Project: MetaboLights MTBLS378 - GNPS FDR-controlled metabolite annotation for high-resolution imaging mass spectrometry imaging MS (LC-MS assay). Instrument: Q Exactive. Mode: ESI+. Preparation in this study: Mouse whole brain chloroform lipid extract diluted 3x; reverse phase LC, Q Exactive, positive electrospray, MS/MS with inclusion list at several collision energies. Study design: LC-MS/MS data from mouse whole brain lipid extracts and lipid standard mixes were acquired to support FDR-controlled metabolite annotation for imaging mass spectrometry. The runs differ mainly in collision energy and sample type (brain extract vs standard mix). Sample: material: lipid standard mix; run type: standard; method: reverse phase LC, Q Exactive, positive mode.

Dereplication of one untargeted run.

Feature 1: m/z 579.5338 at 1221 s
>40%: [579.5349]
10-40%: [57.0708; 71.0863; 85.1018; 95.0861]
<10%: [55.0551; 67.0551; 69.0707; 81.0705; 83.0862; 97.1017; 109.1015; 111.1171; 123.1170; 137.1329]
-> Ion formula C37H71O4+; adduct and structure open. Likely class: Glycerolipids.
Fragment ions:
  579.5349 precursor
  137.1329 C10H17+
  123.1170 C9H15+
  111.1171 C8H15+
  109.1015 C8H13+
  97.1017 C7H13+
  95.0861 C7H11+
  85.1018 C6H13+
  83.0862 C6H11+
  81.0705 C6H9+
  71.0863 C5H11+
  69.0707 C5H9+
  67.0551 C5H7+
  57.0708 C4H9+
  55.0551 C4H7+

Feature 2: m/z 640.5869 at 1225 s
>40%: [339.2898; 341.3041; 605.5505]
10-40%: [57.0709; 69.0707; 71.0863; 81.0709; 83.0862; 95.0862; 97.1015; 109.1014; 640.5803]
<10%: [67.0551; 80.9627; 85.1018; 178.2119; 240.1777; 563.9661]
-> diacylglycerol; DG 18:0_18:1; C39H74O5; [M+NH4]+.
Fragment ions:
  605.5505 C39H73O4+
  339.2898 C21H39O3+
  109.1014 C8H13+
  97.1015 C7H13+
  95.0862 C7H11+
  85.1018 C6H13+
  83.0862 C6H11+
  81.0709 C6H9+
  71.0863 C5H11+
  69.0707 C5H9+
  67.0551 C5H7+
  57.0709 C4H9+

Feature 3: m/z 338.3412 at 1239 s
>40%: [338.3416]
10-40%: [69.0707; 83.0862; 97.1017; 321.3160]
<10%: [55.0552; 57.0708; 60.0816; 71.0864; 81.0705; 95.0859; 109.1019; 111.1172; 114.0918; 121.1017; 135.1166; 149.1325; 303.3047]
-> FA 22:1 amide, C22H43NO, [M+H]+ (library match).
Fragment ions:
  338.3416 precursor
  321.3160 C22H41O+
  303.3047 C22H39+
  149.1325 C11H17+
  135.1166 C10H15+
  121.1017 C9H13+
  114.0918 C6H12NO+
  111.1172 C8H15+
  109.1019 C8H13+
  97.1017 C7H13+
  95.0859 C7H11+
  83.0862 C6H11+
  81.0705 C6H9+
  71.0864 C5H11+
  69.0707 C5H9+
  57.0708 C4H9+
  55.0552 C4H7+

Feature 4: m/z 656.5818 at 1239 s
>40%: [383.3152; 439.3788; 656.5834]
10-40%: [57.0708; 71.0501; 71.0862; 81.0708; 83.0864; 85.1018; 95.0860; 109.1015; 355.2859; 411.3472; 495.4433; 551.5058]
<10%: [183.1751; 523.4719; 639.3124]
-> Lipid: TG 36:0 (C39H74O6, [M+NH4]+).
Fragment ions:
  656.5834 precursor
  551.5058 C35H67O4+
  495.4433 C31H59O4+
  439.3788 C27H51O4+
  411.3472 C25H47O4+
  355.2859 C21H39O4+
  183.1751 C12H23O+
  109.1015 C8H13+
  95.0860 C7H11+
  85.1018 C6H13+
  83.0864 C6H11+
  81.0708 C6H9+
  71.0862 C5H11+
  71.0501 C4H7O+
  57.0708 C4H9+

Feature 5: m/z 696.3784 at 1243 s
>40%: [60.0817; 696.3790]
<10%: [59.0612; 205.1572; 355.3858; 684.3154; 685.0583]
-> Ion C38H47FN9O3+; neutral C38H46FN9O3, RDBE 20; structure open.
Fragment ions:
  696.3790 precursor
  205.1572 C7H18FN6+
  60.0817 C3H10N+
  59.0612 C2H7N2+

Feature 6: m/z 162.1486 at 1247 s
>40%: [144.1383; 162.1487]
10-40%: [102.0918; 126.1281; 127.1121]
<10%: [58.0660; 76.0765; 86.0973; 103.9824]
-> Ion formula C8H20NO2+; adduct and structure open.
Fragment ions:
  162.1487 precursor
  144.1383 C8H18NO+
  127.1121 C8H15O+
  126.1281 C8H16N+
  102.0918 C5H12NO+
  86.0973 C5H12N+
  76.0765 C3H10NO+
  58.0660 C3H8N+

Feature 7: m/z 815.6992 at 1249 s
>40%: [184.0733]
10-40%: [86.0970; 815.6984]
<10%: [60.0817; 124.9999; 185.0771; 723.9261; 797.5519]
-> sphingomyelin; SM 42:1;O2; C47H95N2O6P; [M+H]+. Only the total of carbons and double bonds is known.
Fragment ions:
  815.6984 precursor
  86.0970 C5H12N+

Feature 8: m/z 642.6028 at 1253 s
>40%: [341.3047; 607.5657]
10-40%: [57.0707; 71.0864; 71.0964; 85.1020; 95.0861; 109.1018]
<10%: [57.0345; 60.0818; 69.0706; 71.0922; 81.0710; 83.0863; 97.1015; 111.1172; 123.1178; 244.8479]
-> Lipid: DG 18:0_18:0 (C39H76O5, [M+NH4]+). The spectrum gives chain length, not branching or attachment site.
Fragment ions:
  109.1018 C8H13+
  97.1015 C7H13+
  95.0861 C7H11+
  85.1020 C6H13+
  83.0863 C6H11+
  81.0710 C6H9+
  71.0864 C5H11+
  57.0707 C4H9+

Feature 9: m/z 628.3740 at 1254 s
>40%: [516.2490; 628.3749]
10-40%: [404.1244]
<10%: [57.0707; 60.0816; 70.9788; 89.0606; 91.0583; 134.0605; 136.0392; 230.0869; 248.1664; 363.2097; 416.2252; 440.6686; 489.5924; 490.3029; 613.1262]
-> Level 2: Bemotrizinol | C38H49N3O5 | [M+H]+ | CCCCC(CC)COc1ccc(-c2nc(-c3ccc(OC)cc3)nc(-c3ccc(OCC(CC)CCCC)cc3O)n2)c(O)c1.
Fragment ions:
  628.3749 precursor
  404.1244 C22H18N3O5+
  248.1664 C15H22NO2+
  136.0392 C7H6NO2+
  134.0605 C8H8NO+

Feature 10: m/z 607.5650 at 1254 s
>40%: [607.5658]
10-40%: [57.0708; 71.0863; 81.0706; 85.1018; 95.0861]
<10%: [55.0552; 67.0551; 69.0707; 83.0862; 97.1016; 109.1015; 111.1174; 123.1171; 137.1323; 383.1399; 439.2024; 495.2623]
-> Ion formula C39H75O4+; adduct and structure open.
Fragment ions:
  607.5658 precursor
  137.1323 C10H17+
  123.1171 C9H15+
  111.1174 C8H15+
  109.1015 C8H13+
  97.1016 C7H13+
  95.0861 C7H11+
  85.1018 C6H13+
  83.0862 C6H11+
  81.0706 C6H9+
  71.0863 C5H11+
  69.0707 C5H9+
  67.0551 C5H7+
  57.0708 C4H9+
  55.0552 C4H7+

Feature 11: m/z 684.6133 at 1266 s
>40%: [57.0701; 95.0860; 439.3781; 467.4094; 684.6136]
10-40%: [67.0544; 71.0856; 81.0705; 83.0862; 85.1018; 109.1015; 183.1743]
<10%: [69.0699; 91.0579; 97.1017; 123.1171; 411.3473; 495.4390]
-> triacylglycerol; TG 38:0; C41H78O6; [M+NH4]+. Only the total of carbons and double bonds is known.
Fragment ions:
  684.6136 precursor
  411.3473 C25H47O4+
  183.1743 C12H23O+
  123.1171 C9H15+
  109.1015 C8H13+
  97.1017 C7H13+
  95.0860 C7H11+
  85.1018 C6H13+
  83.0862 C6H11+
  81.0705 C6H9+
  71.0856 C5H11+
  69.0699 C5H9+
  67.0544 C5H7+
  57.0701 C4H9+

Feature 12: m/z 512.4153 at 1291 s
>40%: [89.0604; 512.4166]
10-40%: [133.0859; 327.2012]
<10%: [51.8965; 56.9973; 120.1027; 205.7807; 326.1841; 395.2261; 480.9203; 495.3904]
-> Likely formula C26H54O8 ([M+NH4]+, ion C26H58NO8+).
Fragment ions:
  512.4166 precursor
  495.3904 C26H55O8+
  133.0859 C6H13O3+
  89.0604 C4H9O2+
  56.9973 C2HO2+
Structure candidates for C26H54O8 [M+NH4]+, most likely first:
  Dodecylheptaglycol, CCCCCCCCCCCCOCCOCCOCCOCCOCCOCCOCCO (0.30)
  CCCCCCCCCCC(C)OCCOCCOCCOCCOCCOCCOCCO (in silico) (0.05)
  none of these (0.65)

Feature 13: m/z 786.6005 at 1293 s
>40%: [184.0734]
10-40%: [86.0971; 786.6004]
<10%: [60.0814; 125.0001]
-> Ion formula C44H85NO8P+; adduct and structure open.
Fragment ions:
  786.6004 precursor
  86.0971 C5H12N+

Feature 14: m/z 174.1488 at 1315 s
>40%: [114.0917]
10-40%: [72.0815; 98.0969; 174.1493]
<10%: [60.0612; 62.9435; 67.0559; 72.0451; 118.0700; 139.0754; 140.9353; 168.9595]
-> Likely formula C9H19NO2 ([M+H]+, ion C9H20NO2+).
Fragment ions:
  174.1493 precursor
  114.0917 C6H12NO+
  98.0969 C6H12N+
  72.0815 C4H10N+
  72.0451 C3H6NO+
Structure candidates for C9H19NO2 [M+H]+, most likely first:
  CC(=O)CC(C)NC(C)(C)CO (in silico) (0.14)
  none of these (0.86)

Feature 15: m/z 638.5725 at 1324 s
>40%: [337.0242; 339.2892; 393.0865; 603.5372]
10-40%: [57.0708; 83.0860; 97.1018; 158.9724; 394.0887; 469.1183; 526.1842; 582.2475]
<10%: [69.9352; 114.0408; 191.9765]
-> diacylglycerol; DG 18:1_18:1; C39H72O5; [M+NH4]+. Double-bond positions are not determined.
Fragment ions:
  603.5372 C39H71O4+
  97.1018 C7H13+
  83.0860 C6H11+
  57.0708 C4H9+

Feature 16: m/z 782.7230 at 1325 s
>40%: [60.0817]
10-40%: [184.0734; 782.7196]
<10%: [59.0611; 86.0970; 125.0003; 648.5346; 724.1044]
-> Ion formula C48H96NO6+; adduct and structure open.

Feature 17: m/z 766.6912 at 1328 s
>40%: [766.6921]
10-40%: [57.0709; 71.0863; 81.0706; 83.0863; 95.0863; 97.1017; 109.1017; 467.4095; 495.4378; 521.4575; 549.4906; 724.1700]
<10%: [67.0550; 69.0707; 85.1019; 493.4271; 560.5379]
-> Ion formula C47H92NO6+; adduct and structure open.
Fragment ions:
  766.6921 precursor
  549.4906 C35H65O4+
  521.4575 C33H61O4+
  493.4271 C31H57O4+
  109.1017 C8H13+
  97.1017 C7H13+
  95.0863 C7H11+
  85.1019 C6H13+
  83.0863 C6H11+
  81.0706 C6H9+
  71.0863 C5H11+
  69.0707 C5H9+
  67.0550 C5H7+
  57.0709 C4H9+

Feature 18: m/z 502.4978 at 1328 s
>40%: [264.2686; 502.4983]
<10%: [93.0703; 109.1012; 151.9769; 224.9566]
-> Ion formula C34H64NO+; adduct and structure open.
Fragment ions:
  502.4983 precursor
  264.2686 C18H34N+
  109.1012 C8H13+
  93.0703 C7H9+

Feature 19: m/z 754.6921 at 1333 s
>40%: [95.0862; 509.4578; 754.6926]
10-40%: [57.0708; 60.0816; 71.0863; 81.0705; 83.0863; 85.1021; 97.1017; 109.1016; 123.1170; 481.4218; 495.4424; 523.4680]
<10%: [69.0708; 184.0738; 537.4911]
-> Ion formula C46H92NO6+; adduct and structure open. Likely class: Glycerolipids.
Fragment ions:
  754.6926 precursor
  537.4911 C34H65O4+
  509.4578 C32H61O4+
  495.4424 C31H59O4+
  123.1170 C9H15+
  109.1016 C8H13+
  97.1017 C7H13+
  95.0862 C7H11+
  85.1021 C6H13+
  83.0863 C6H11+
  81.0705 C6H9+
  71.0863 C5H11+
  69.0708 C5H9+
  57.0708 C4H9+

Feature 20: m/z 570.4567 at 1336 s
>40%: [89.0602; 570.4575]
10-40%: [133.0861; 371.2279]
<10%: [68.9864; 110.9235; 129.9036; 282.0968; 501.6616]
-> Likely formula C29H60O9 ([M+NH4]+, ion C29H64NO9+).
Fragment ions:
  570.4575 precursor
  371.2279 C16H35O9+
  133.0861 C6H13O3+
  89.0602 C4H9O2+
Structure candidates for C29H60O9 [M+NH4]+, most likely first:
  CCCCCCCCCCCC(C)OCCOCCOCCOCCOCCOCCOCCOCCO (0.26)
  CCCCCCCCCCCCCOCCOCCOCCOCCOCCOCCOCCOCCO (0.14)
  CCCCCCCCCCC(CC)OCCOCCOCCOCCOCCOCCOCCOCCO (in silico) (0.04)
  CCCCCCC(CCCCCC)OCCOCCOCCOCCOCCOCCOCCOCCO (in silico) (0.03)
  none of these (0.53)

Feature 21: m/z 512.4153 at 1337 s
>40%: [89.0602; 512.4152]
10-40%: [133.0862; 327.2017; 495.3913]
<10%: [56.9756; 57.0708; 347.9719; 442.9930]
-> Likely formula C26H54O8 ([M+NH4]+, ion C26H58NO8+).
Fragment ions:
  512.4152 precursor
  495.3913 C26H55O8+
  327.2017 C14H31O8+
  133.0862 C6H13O3+
  89.0602 C4H9O2+
  57.0708 C4H9+
Structure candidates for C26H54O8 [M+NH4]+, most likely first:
  Dodecylheptaglycol, CCCCCCCCCCCCOCCOCCOCCOCCOCCOCCOCCO (0.30)
  CCCCCCCCCCC(C)OCCOCCOCCOCCOCCOCCOCCO (in silico) (0.05)
  none of these (0.65)

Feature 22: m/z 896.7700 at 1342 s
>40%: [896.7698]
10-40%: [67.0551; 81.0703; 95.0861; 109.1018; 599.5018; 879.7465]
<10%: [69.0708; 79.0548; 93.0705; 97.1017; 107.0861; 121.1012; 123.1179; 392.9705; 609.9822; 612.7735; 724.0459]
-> triacylglycerol; TG 54:6; C57H98O6; [M+NH4]+.
Fragment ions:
  896.7698 precursor
  879.7465 C57H99O6+
  123.1179 C9H15+
  121.1012 C9H13+
  109.1018 C8H13+
  107.0861 C8H11+
  97.1017 C7H13+
  95.0861 C7H11+
  93.0705 C7H9+
  81.0703 C6H9+
  79.0548 C6H7+
  69.0708 C5H9+
  67.0551 C5H7+

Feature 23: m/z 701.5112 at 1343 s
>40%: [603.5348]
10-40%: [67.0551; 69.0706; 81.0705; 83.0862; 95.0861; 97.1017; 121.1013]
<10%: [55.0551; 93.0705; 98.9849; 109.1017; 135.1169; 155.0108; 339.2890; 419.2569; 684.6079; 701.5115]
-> Likely formula C39H73O8P ([M+H]+, ion C39H74O8P+).
Fragment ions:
  701.5115 precursor
  603.5348 C39H71O4+
  419.2569 C21H40O6P+
  155.0108 C3H8O5P+
  135.1169 C10H15+
  121.1013 C9H13+
  109.1017 C8H13+
  98.9849 H4O4P+
  97.1017 C7H13+
  95.0861 C7H11+
  93.0705 C7H9+
  83.0862 C6H11+
  81.0705 C6H9+
  69.0706 C5H9+
  67.0551 C5H7+
  55.0551 C4H7+

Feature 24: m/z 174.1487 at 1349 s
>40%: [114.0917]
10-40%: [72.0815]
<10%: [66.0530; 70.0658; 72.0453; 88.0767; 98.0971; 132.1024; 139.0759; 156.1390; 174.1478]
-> Likely formula C9H19NO2 ([M+H]+, ion C9H20NO2+).
Fragment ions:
  174.1478 precursor
  156.1390 C9H18NO+
  132.1024 C6H14NO2+
  114.0917 C6H12NO+
  98.0971 C6H12N+
  88.0767 C4H10NO+
  72.0815 C4H10N+
Structure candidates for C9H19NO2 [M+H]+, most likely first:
  CC(=O)CC(C)NC(C)(C)CO (in silico) (0.14)
  none of these (0.86)

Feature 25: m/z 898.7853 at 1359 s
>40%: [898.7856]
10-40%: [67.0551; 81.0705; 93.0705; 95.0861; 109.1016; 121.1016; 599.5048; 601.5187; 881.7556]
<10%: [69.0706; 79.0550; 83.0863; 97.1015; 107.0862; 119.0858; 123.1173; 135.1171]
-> Level 3: TG 54:5 | C57H100O6 | [M+NH4]+.
Fragment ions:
  898.7856 precursor
  599.5048 C39H67O4+
  135.1171 C10H15+
  123.1173 C9H15+
  121.1016 C9H13+
  119.0858 C9H11+
  109.1016 C8H13+
  107.0862 C8H11+
  97.1015 C7H13+
  95.0861 C7H11+
  93.0705 C7H9+
  83.0863 C6H11+
  81.0705 C6H9+
  79.0550 C6H7+
  69.0706 C5H9+
  67.0551 C5H7+

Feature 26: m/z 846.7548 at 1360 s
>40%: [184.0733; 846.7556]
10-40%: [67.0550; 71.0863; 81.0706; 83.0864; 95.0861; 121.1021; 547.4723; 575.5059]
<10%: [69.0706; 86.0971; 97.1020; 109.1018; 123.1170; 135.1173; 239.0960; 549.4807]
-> triacylglycerol; TG 50:3; C53H96O6; [M+NH4]+. Sum composition; the individual chains are not resolved.
Fragment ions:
  846.7556 precursor
  575.5059 C37H67O4+
  547.4723 C35H63O4+
  135.1173 C10H15+
  123.1170 C9H15+
  121.1021 C9H13+
  109.1018 C8H13+
  97.1020 C7H13+
  95.0861 C7H11+
  83.0864 C6H11+
  81.0706 C6H9+
  71.0863 C5H11+
  69.0706 C5H9+
  67.0550 C5H7+

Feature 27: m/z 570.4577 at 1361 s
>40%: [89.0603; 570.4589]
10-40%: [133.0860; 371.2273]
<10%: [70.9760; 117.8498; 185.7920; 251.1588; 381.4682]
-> Likely formula C29H60O9 ([M+NH4]+, ion C29H64NO9+).
Fragment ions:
  570.4589 precursor
  133.0860 C6H13O3+
  89.0603 C4H9O2+
Structure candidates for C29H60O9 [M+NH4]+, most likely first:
  CCCCCCCCCCCC(C)OCCOCCOCCOCCOCCOCCOCCOCCO (0.26)
  CCCCCCCCCCCCCOCCOCCOCCOCCOCCOCCOCCOCCO (0.14)
  CCCCCCCCCCC(CC)OCCOCCOCCOCCOCCOCCOCCOCCO (in silico) (0.04)
  CCCCCCC(CCCCCC)OCCOCCOCCOCCOCCOCCOCCOCCO (in silico) (0.03)
  none of these (0.53)

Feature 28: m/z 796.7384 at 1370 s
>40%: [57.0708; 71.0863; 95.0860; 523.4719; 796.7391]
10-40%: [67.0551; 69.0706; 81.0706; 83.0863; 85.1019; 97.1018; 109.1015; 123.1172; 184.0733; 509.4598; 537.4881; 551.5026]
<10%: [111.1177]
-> Level 3: TG 46:0 | C49H94O6 | [M+NH4]+.
Fragment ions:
  796.7391 precursor
  537.4881 C34H65O4+
  509.4598 C32H61O4+
  123.1172 C9H15+
  111.1177 C8H15+
  109.1015 C8H13+
  97.1018 C7H13+
  95.0860 C7H11+
  85.1019 C6H13+
  83.0863 C6H11+
  81.0706 C6H9+
  71.0863 C5H11+
  69.0706 C5H9+
  67.0551 C5H7+
  57.0708 C4H9+

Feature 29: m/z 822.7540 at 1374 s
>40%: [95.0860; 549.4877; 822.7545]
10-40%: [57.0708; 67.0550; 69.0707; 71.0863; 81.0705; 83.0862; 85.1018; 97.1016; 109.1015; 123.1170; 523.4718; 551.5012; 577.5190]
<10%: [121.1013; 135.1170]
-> triacylglycerol; TG 48:1; C51H96O6; [M+NH4]+.
Fragment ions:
  822.7545 precursor
  577.5190 C37H69O4+
  135.1170 C10H15+
  123.1170 C9H15+
  121.1013 C9H13+
  109.1015 C8H13+
  97.1016 C7H13+
  95.0860 C7H11+
  85.1018 C6H13+
  83.0862 C6H11+
  81.0705 C6H9+
  71.0863 C5H11+
  69.0707 C5H9+
  67.0550 C5H7+
  57.0708 C4H9+
